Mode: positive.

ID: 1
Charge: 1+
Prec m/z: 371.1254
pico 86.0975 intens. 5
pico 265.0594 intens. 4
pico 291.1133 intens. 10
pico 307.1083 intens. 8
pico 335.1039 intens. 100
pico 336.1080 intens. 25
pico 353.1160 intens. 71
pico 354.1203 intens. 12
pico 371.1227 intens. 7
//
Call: Composition C19H19N2O6+; not identified further. Eluted at 188 s.
Peaks: 86.0975: C5H12N+ | 291.1133: C18H15N2O2+ loss of CH4O4 | 307.1083: C18H15N2O3+ loss of CH2O2 + H2O | 335.1039: C19H15N2O4+ loss of 2 H2O | 353.1160: C19H17N2O5+ loss of H2O | 371.1227: precursor

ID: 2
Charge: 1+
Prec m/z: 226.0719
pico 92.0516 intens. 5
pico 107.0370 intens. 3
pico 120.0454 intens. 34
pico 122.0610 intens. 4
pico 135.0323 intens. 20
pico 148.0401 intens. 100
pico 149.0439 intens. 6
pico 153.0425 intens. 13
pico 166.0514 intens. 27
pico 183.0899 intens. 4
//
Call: C10H12NO5+; most likely C10H11NO5 as [M+H]+. No structure assigned. Likely class: Carboxylic acids and derivatives. Eluted at 148 s.
Candidates for C10H11NO5 [M+H]+, with the chance of each: O=C(O)CCNc1cc(C(=O)O)ccc1O (in silico), p=17% | other, p=83%
Peaks: 120.0454: C7H6NO+ loss of C3H6O4 | 135.0323: C7H5NO2+• | 148.0401: C8H6NO2+ loss of C2H6O3 | 153.0425: C7H7NO3+• | 166.0514: C8H8NO3+ loss of C2H4O2

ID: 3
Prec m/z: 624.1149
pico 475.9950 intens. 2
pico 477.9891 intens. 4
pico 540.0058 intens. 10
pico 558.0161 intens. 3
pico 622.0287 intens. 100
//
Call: Unassigned. Eluted at 95 s.

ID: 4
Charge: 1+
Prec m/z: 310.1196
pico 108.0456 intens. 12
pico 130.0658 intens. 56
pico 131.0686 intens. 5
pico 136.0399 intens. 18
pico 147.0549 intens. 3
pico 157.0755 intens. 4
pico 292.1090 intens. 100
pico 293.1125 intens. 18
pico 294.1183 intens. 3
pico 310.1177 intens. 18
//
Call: C17H16N3O3+; most likely C17H15N3O3 as [M+H]+. No structure assigned. Eluted at 186 s.
Peaks: 108.0456: C6H6NO+ | 130.0658: C9H8N+ loss of C8H8N2O3 | 136.0399: C7H6NO2+ loss of C10H10N2O | 292.1090: C17H14N3O2+ loss of H2O | 310.1177: precursor

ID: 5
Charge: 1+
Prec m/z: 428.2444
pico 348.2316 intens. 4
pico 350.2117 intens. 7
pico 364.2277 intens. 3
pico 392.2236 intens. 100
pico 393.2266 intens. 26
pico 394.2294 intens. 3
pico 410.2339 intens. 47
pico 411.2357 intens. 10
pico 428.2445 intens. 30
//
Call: Composition C25H34NO5+; not identified further. Eluted at 268 s.
Candidates for C25H33NO5 [M+H]+, with the chance of each: Cytochalasin Z11, C=C1C(C)C2C(Cc3ccccc3)NC(=O)C2(O)C(C=CCC(C)C(=O)C(C)O)C1O, p=18% | Cytochalasin Z15E, CC(=O)C(O)C(C)CC=CC1C2OC2(C)C(C)C2C(Cc3ccccc3)NC(=O)C12O, p=3% | other, p=79%
Peaks: 350.2117: C23H28NO2+ loss of C2H6O3 | 392.2236: C25H30NO3+ loss of 2 H2O | 410.2339: C25H32NO4+ loss of H2O | 428.2445: precursor

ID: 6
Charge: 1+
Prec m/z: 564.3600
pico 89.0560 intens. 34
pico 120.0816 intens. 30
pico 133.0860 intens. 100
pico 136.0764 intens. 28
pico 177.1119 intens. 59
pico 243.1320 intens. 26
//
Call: Composition C24H54NO13+; not identified further. Likely class: Organooxygen compounds. Eluted at 198 s.
Peaks: 133.0860: C6H13O3+ | 177.1119: C8H17O4+

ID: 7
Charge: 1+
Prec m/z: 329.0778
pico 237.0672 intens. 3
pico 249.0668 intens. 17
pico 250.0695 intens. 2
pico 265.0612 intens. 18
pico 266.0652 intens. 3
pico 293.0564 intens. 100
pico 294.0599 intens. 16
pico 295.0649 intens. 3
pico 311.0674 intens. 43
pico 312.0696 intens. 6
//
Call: C16H13N2O6+; most likely C16H12N2O6 as [M+H]+. No structure assigned. Eluted at 60 s.
Candidates for C16H12N2O6 [M+H]+, with the chance of each: Actinocin, Cc1c2oc3c(C)ccc(C(=O)O)c3nc-2c(C(=O)O)c(N)c1=O, p=11% | other, p=89%
Peaks: 249.0668: C15H9N2O2+ loss of CH4O4 | 265.0612: C15H9N2O3+ loss of CH2O2 + H2O | 293.0564: C16H9N2O4+ loss of 2 H2O | 311.0674: C16H11N2O5+ loss of H2O

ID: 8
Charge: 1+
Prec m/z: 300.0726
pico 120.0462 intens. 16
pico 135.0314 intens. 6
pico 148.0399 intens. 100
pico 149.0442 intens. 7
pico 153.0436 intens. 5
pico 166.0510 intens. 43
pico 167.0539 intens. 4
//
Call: C12H14NO8+; most likely C12H13NO8 as [M+H]+. No structure assigned. Eluted at 65 s.
Peaks: 148.0399: C8H6NO2+ loss of C4H8O6 | 166.0510: C8H8NO3+ loss of C4H6O5

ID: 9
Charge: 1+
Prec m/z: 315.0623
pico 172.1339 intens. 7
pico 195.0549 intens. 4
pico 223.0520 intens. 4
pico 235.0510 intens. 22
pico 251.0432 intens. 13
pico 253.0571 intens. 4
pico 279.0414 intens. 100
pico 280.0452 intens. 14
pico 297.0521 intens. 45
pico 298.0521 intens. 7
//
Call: C15H11N2O6+; most likely C15H10N2O6 as [M+H]+. No structure assigned. Eluted at 85 s.
Peaks: 223.0520: C13H7N2O2+ loss of C2H4O4 | 251.0432: C11H9NO6+• | 297.0521: C15H9N2O5+ loss of H2O

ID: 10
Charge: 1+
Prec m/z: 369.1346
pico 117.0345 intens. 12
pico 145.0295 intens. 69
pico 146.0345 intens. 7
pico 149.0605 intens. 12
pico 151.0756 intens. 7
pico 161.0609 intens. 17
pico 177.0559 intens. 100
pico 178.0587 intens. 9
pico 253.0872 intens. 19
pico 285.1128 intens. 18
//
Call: curcumin, C21H20O6, [M+H]+, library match (level 2). SMILES COc1cc(C=CC(=O)CC(=O)C=Cc2ccc(O)c(OC)c2)ccc1O The isomer COc1cc(C=CC(=O)C=C(O)C=Cc2ccc(O)c(OC)c2)ccc1O fits about as well. (Phenylpropanoids and polyketides > Diarylheptanoids). Eluted at 336 s.
Peaks: 117.0345: C8H5O+ | 145.0295: C9H5O2+ | 149.0605: C9H9O2+ | 151.0756: C9H11O2+ | 161.0609: C10H9O2+ | 177.0559: C10H9O3+ loss of C11H12O3 | 253.0872: C16H13O3+ loss of C5H8O3 | 285.1128: C17H17O4+ loss of C4H4O2

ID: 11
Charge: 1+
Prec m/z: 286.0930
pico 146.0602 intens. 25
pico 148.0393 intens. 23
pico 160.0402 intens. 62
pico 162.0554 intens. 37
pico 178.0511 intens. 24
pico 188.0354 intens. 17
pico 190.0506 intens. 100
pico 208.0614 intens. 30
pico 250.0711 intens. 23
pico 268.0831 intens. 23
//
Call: C12H16NO7+; most likely C12H15NO7 as [M+H]+. No structure assigned. Eluted at 24 s.
Candidates for C12H15NO7 [M+H]+, with the chance of each: O=C(O)c1cccc(O)c1NCC(=O)C(O)C(O)CO (in silico), p=13% | O=C(O)c1cccc(O)c1NCC1(O)OCC(O)C1O (in silico), p=3% | other, p=84%
Peaks: 146.0602: C9H8NO+ loss of C3H8O6 | 148.0393: C8H6NO2+ loss of C4H10O5 | 160.0402: C9H6NO2+ loss of C3H10O5 | 162.0554: C9H8NO2+ loss of C3H8O5 | 178.0511: C9H8NO3+ loss of C3H8O4 | 188.0354: C10H6NO3+ loss of C2H10O4 | 190.0506: C10H8NO3+ loss of C2H8O4 | 208.0614: C10H10NO4+ loss of C2H6O3 | 250.0711: C12H12NO5+ loss of 2 H2O | 268.0831: C12H14NO6+ loss of H2O

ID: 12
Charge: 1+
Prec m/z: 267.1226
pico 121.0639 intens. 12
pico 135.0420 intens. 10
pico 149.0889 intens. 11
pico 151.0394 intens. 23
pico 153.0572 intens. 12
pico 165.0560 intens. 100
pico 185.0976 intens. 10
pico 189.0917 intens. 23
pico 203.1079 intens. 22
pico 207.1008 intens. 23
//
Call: Composition C14H19O5+; not identified further. Eluted at 229 s.
Peaks: 151.0394: C8H7O3+ loss of C6H12O2 | 165.0560: C9H9O3+ loss of C5H10O2 | 185.0976: C13H13O+ loss of CH6O4 | 189.0917: C12H13O2+ loss of C2H6O3 | 203.1079: C13H15O2+ loss of CH2O2 + H2O

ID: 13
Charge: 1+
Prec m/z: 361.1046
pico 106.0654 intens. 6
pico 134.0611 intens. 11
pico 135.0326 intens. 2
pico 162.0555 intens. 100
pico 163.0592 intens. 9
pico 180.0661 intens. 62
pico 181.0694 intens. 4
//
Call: C17H17N2O7+; most likely C17H16N2O7 as [M+H]+. No structure assigned. Eluted at 199 s.
Peaks: 106.0654: C7H8N+ | 134.0611: C8H8NO+ | 162.0555: C9H8NO2+ loss of C8H9NO5 | 180.0661: C9H10NO3+ loss of C8H7NO4

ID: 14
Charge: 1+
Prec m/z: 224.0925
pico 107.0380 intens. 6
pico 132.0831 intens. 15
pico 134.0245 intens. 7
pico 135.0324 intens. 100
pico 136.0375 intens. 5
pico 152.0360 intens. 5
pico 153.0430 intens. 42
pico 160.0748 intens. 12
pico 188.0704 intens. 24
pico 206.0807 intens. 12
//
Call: C11H14NO4+; most likely C11H13NO4 as [M+H]+. No structure assigned. Eluted at 76 s.
Peaks: 134.0245: C7H4NO2+ loss of C4H10O2 | 135.0324: C7H5NO2+• | 153.0430: C7H7NO3+• | 188.0704: C11H10NO2+ loss of 2 H2O | 206.0807: C11H12NO3+ loss of H2O

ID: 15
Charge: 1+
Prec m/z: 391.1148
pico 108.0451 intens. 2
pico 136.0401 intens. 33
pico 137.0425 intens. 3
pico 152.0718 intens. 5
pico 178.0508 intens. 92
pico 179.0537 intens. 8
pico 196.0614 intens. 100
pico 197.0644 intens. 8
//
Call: Composition C18H19N2O8+; not identified further. Likely class: Benzene and substituted derivatives. Eluted at 92 s.
Peaks: 136.0401: C7H6NO2+ | 152.0718: C8H10NO2+ | 178.0508: C9H8NO3+ | 196.0614: C9H10NO4+ loss of C9H9NO4

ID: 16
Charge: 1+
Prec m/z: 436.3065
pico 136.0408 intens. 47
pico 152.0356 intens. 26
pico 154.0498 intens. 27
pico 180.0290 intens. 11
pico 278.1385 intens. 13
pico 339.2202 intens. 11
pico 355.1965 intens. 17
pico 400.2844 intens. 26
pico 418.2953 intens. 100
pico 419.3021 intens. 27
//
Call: Composition C25H42NO5+; not identified further. Eluted at 427 s.
Peaks: 136.0408: C7H6NO2+ | 152.0356: C7H6NO3+ | 154.0498: C7H8NO3+ | 180.0290: C8H6NO4+ | 278.1385: C15H20NO4+ loss of C10H22O | 400.2844: C25H38NO3+ loss of 2 H2O | 418.2953: C25H40NO4+ loss of H2O | 419.3021: C25H41NO4+•

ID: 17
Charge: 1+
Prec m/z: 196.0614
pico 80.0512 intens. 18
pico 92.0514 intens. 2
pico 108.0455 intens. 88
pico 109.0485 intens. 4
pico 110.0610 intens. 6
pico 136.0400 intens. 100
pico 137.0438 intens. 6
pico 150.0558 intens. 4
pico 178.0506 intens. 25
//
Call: Composition C9H10NO4+; not identified further. Eluted at 93 s.
Peaks: 108.0455: C6H6NO+ loss of C3H4O3 | 110.0610: C6H8NO+ loss of C3H2O3 | 136.0400: C7H6NO2+ loss of C2H4O2 | 150.0558: C8H8NO2+ loss of CH2O2 | 178.0506: C9H8NO3+ loss of H2O

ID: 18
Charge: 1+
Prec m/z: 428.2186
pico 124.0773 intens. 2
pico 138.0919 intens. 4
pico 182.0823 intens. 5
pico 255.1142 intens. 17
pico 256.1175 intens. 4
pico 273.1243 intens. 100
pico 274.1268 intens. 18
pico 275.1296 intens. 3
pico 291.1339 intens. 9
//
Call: Composition C23H30N3O5+; not identified further. Eluted at 185 s.
Peaks: 182.0823: C9H12NO3+ | 255.1142: C15H15N2O2+ loss of C8H15NO3 | 273.1243: C15H17N2O3+ loss of C8H13NO2 | 291.1339: C15H19N2O4+ loss of C8H11NO

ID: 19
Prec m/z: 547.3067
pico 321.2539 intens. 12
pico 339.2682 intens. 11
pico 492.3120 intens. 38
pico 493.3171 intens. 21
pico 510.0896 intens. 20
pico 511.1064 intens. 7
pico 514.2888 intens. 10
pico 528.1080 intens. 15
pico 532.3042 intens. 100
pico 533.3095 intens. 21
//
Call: No annotation. Eluted at 370 s.

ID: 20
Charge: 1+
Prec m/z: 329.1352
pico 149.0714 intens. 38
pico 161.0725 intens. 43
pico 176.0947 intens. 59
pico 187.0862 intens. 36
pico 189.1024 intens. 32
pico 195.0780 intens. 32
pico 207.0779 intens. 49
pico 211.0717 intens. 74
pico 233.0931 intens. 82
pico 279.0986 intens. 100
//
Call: C14H21N2O7+; most likely C14H20N2O7 as [M+H]+. No structure assigned. Eluted at 143 s.
Candidates for C14H20N2O7 [M+H]+, with the chance of each: CC=C(NC1=C(OC)C(=NCC(=O)O)CC(O)(CO)C1)C(=O)O, p=21% | COC1=C(NC(C(=O)O)C(C)O)C=C(CO)CC1=NCC(=O)O (in silico), p=7% | other, p=72%
Peaks: 149.0714: C8H9N2O+ loss of C6H12O6 | 161.0725: C9H9N2O+ loss of C5H12O6 | 176.0947: C10H12N2O+• | 187.0862: C11H11N2O+ loss of C3H10O6 | 189.1024: C11H13N2O+ loss of C3H8O6 | 195.0780: C9H11N2O3+ loss of C5H10O4 | 207.0779: C10H11N2O3+ loss of C4H10O4 | 211.0717: C9H11N2O4+ loss of C5H10O3 | 233.0931: C12H13N2O3+ loss of C2H8O4 | 279.0986: C13H15N2O5+ loss of CH6O2

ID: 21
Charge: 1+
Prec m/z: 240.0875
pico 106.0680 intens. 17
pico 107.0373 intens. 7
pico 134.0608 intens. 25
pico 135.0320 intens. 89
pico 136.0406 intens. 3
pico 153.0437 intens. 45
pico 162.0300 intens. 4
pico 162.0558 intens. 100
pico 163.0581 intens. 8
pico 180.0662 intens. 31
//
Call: C11H14NO5+; most likely C11H13NO5 as [M+H]+. No structure assigned. Likely class: Carboxylic acids and derivatives. Eluted at 178 s.
Peaks: 134.0608: C8H8NO+ loss of C3H6O4 | 135.0320: C7H5NO2+• | 153.0437: C7H7NO3+• | 162.0558: C9H8NO2+ loss of C2H6O3 | 180.0662: C9H10NO3+ loss of C2H4O2

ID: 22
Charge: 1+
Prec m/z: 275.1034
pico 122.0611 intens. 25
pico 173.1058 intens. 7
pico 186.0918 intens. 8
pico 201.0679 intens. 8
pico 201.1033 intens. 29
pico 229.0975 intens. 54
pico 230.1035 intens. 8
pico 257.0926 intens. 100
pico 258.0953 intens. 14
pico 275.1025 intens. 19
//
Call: C14H15N2O4+; most likely C14H14N2O4 as [M+H]+. No structure assigned. Likely class: Pyridines and derivatives. Eluted at 250 s.
Peaks: 122.0611: C7H8NO+ loss of C7H7NO3 | 186.0918: C12H12NO+ loss of C2H3NO3 | 201.0679: C11H9N2O2+ loss of C3H6O2 | 201.1033: C12H13N2O+ loss of C2H2O3 | 229.0975: C13H13N2O2+ loss of CH2O2 | 257.0926: C14H13N2O3+ loss of H2O | 275.1025: precursor

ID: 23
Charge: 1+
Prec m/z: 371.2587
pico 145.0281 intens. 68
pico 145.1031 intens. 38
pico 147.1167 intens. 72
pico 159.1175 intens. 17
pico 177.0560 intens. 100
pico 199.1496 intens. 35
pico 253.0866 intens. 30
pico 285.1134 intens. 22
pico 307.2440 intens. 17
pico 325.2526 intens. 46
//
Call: Composition C24H35O3+; not identified further. Likely class: Steroids and steroid derivatives. Eluted at 341 s.
Peaks: 145.0281: C9H5O2+ | 147.1167: C11H15+ | 159.1175: C12H15+ | 177.0560: C10H9O3+ loss of C14H26 | 199.1496: C15H19+ loss of C9H16O3 | 307.2440: C23H31+ loss of CH2O2 + H2O | 325.2526: C23H33O+ loss of CH2O2

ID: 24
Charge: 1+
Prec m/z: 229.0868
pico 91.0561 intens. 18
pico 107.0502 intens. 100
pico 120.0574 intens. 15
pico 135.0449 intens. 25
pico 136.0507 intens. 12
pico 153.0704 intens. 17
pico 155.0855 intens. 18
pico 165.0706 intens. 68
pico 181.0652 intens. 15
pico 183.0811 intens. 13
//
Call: C14H13O3+; most likely C14H12O3 as [M+H]+. No structure assigned. Likely class: Stilbenes. Eluted at 224 s.
Candidates for C14H12O3 [M+H]+, with the chance of each: Resveratrol, Oc1ccc(C=Cc2cc(O)cc(O)c2)cc1, p=29% | 3-[(E)-2-(3-hydroxyphenyl)ethenyl]benzene-1,2-diol, Oc1cccc(C=Cc2cccc(O)c2O)c1, p=8% | 4-[(E)-2-(4-hydroxyphenyl)ethenyl]benzene-1,2-diol, Oc1ccc(C=Cc2ccc(O)c(O)c2)cc1, p=7% | other, p=56%
Peaks: 107.0502: C7H7O+ loss of C7H6O2 | 120.0574: C8H8O+• | 135.0449: C8H7O2+ loss of C6H6O | 153.0704: C12H9+ loss of C2H4O3 | 155.0855: C12H11+ loss of C2H2O3 | 165.0706: C13H9+ loss of CH2O2 + H2O | 181.0652: C13H9O+ loss of CH4O2 | 183.0811: C13H11O+ loss of CH2O2

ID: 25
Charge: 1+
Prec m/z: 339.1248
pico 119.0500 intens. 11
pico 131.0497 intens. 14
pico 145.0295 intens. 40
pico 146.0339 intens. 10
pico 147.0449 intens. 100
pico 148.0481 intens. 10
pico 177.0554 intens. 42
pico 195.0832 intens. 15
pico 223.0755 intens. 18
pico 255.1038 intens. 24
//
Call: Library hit: Demethoxycurcumin; C20H18O5; [M+H]+; c1cc(O)ccc1C=CC(=O)CC(=O)C=Cc1ccc(O)c(OC)c1. Belongs to Phenylpropanoids and polyketides > Diarylheptanoids. Eluted at 330 s.
Peaks: 119.0500: C8H7O+ (*C=Cc1ccc(O)cc1) | 131.0497: C9H7O+ | 145.0295: C9H5O2+ loss of C11H14O3 | 147.0449: C9H7O2+ coumaroyl acylium | 177.0554: C10H9O3+ feruloyl acylium | 223.0755: C15H11O2+ loss of C5H8O3 | 255.1038: C16H15O3+ loss of C4H4O2

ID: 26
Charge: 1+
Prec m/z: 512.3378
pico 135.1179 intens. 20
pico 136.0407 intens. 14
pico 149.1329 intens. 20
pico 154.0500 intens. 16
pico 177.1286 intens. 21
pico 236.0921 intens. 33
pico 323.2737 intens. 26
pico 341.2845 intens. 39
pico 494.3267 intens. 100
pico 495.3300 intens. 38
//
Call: C31H46NO5+; most likely C31H45NO5 as [M+H]+. No structure assigned. Likely class: Steroids and steroid derivatives. Eluted at 416 s.
Candidates for C31H45NO5 [M+H]+, with the chance of each: CC(CCC(=O)Nc1ccc(O)c(C(=O)O)c1)C1CCC2C3CCC4CC(O)CCC4(C)C3CCC12C (in silico), p=20% | CC(CCC(=O)Nc1ccc(O)c(C(=O)O)c1)C1CCC2C3C(O)CC4CCCCC4(C)C3CCC12C, p=5% | other, p=75%
Peaks: 135.1179: C10H15+ | 136.0407: C7H6NO2+ | 149.1329: C11H17+ | 154.0500: C7H8NO3+ | 177.1286: C12H17O+ | 236.0921: C12H14NO4+ | 323.2737: C24H35+ loss of C7H11NO5 | 341.2845: C24H37O+ loss of C7H9NO4 | 494.3267: C31H44NO4+ loss of H2O

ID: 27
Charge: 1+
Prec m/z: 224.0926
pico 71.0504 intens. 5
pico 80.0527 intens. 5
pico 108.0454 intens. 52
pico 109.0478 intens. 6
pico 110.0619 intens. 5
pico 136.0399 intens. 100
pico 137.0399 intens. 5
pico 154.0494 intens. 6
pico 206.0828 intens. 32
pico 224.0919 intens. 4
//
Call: C11H14NO4+; most likely C11H13NO4 as [M+H]+. No structure assigned. Likely class: Benzene and substituted derivatives. Eluted at 199 s.
Candidates for C11H13NO4 [M+H]+, with the chance of each: 5-(butanoylamino)-2-hydroxybenzoic acid, CCCC(=O)Nc1ccc(O)c(C(=O)O)c1, p=48% | 2-hydroxy-5-(2-methylpropanoylamino)benzoic acid, CC(C)C(=O)Nc1ccc(O)c(C(=O)O)c1, p=6% | other, p=46%
Peaks: 71.0504: C4H7O+ loss of C7H7NO3 | 108.0454: C6H6NO+ loss of C5H8O3 | 136.0399: C7H6NO2+ loss of C4H8O2 | 206.0828: C11H12NO3+ loss of H2O | 224.0919: precursor

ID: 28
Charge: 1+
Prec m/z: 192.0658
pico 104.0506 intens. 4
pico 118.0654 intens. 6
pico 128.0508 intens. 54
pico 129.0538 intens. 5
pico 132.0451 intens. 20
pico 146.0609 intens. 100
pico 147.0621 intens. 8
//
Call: Level 2: (2-oxo-2,3-dihydro-1H-indol-3-yl)acetic acid | C10H9NO3 | [M+H]+ | N1C(=O)C(CC(=O)O)c2ccccc21. Compound class: Indoles and derivatives. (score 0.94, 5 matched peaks). Eluted at 152 s.
Peaks: 104.0506: C7H6N+ loss of C3H4O3 | 118.0654: C8H8N+ loss of C2H2O3 | 128.0508: C9H6N+ loss of CH2O2 + H2O | 132.0451: C8H6NO+ (*C1C(=O)Nc2ccccc21) | 146.0609: C9H8NO+ loss of CH2O2

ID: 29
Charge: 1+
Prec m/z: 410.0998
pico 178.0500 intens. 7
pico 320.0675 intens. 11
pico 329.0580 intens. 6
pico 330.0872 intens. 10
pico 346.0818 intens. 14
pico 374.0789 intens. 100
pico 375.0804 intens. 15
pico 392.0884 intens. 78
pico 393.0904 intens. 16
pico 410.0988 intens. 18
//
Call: C20H16N3O7+; most likely C20H15N3O7 as [M+H]+. No structure assigned. Eluted at 201 s.
Peaks: 178.0500: C9H8NO3+ | 320.0675: C17H10N3O4+ loss of C3H6O3 | 330.0872: C19H12N3O3+ loss of CH4O4 | 374.0789: C20H12N3O5+ loss of 2 H2O | 392.0884: C20H14N3O6+ loss of H2O | 410.0988: precursor

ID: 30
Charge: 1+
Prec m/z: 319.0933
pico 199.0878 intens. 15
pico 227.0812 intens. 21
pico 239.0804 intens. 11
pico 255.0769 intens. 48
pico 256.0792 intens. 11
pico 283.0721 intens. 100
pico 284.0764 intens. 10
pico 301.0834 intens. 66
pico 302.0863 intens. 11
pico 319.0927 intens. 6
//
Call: C15H15N2O6+; most likely C15H14N2O6 as [M+H]+. No structure assigned. Eluted at 201 s.
Peaks: 199.0878: C12H11N2O+ loss of C3H4O5 | 227.0812: C13H11N2O2+ loss of C2H4O4 | 239.0804: C11H13NO5+• | 255.0769: C14H11N2O3+ loss of CH2O2 + H2O | 283.0721: C15H11N2O4+ loss of 2 H2O | 301.0834: C15H13N2O5+ loss of H2O | 319.0927: precursor

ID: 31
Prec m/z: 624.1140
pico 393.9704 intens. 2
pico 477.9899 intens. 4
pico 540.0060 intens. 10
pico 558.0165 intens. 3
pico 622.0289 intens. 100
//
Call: No confident match or formula. Eluted at 97 s.

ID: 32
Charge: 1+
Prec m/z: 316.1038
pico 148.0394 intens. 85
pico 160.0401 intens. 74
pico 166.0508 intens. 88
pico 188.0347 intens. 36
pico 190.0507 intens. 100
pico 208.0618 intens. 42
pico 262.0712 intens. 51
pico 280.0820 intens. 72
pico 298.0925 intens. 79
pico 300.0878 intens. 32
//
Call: C13H18NO8+; most likely C13H17NO8 as [M+H]+. No structure assigned. Eluted at 21 s.
Candidates for C13H17NO8 [M+H]+, with the chance of each: O=C(O)c1cccc(O)c1NCC(=O)C(O)C(O)C(O)CO (in silico), p=11% | O=C(O)c1cccc(O)c1NCC1(O)OC(CO)C(O)C1O (in silico), p=4% | other, p=85%
Peaks: 148.0394: C8H6NO2+ loss of C5H12O6 | 160.0401: C9H6NO2+ loss of C4H12O6 | 166.0508: C8H8NO3+ loss of C5H10O5 | 188.0347: C10H6NO3+ loss of C3H12O5 | 190.0507: C10H8NO3+ loss of C3H10O5 | 208.0618: C10H10NO4+ loss of C3H8O4 | 262.0712: C13H12NO5+ loss of 3 H2O | 280.0820: C13H14NO6+ loss of 2 H2O | 298.0925: C13H16NO7+ loss of H2O

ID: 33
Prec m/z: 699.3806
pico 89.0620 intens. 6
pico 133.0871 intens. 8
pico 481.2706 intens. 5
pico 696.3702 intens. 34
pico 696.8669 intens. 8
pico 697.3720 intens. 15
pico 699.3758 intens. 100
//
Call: Unassigned. Eluted at 236 s.

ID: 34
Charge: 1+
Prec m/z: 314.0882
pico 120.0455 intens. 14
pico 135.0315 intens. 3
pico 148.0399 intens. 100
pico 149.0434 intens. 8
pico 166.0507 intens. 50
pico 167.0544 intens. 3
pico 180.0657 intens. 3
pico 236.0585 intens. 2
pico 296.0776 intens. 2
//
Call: C13H16NO8+; most likely C13H15NO8 as [M+H]+. No structure assigned. Eluted at 160 s.
Peaks: 120.0455: C7H6NO+ loss of C6H10O7 | 148.0399: C8H6NO2+ loss of C5H10O6 | 166.0507: C8H8NO3+ loss of C5H8O5

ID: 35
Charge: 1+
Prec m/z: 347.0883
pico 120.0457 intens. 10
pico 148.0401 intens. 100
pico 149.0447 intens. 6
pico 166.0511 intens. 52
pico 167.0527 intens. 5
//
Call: C16H15N2O7+; most likely C16H14N2O7 as [M+H]+. No structure assigned. Eluted at 195 s.
Peaks: 120.0457: C7H6NO+ | 148.0401: C8H6NO2+ loss of C8H9NO5 | 166.0511: C8H8NO3+ loss of C8H7NO4

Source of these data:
Organism: Homo sapiens
Instrument: impact
Clinical group: Crohn's disease
Material: feces
Treatment: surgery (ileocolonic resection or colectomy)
Data set: SEED Grants - IBD Fecal
Accession: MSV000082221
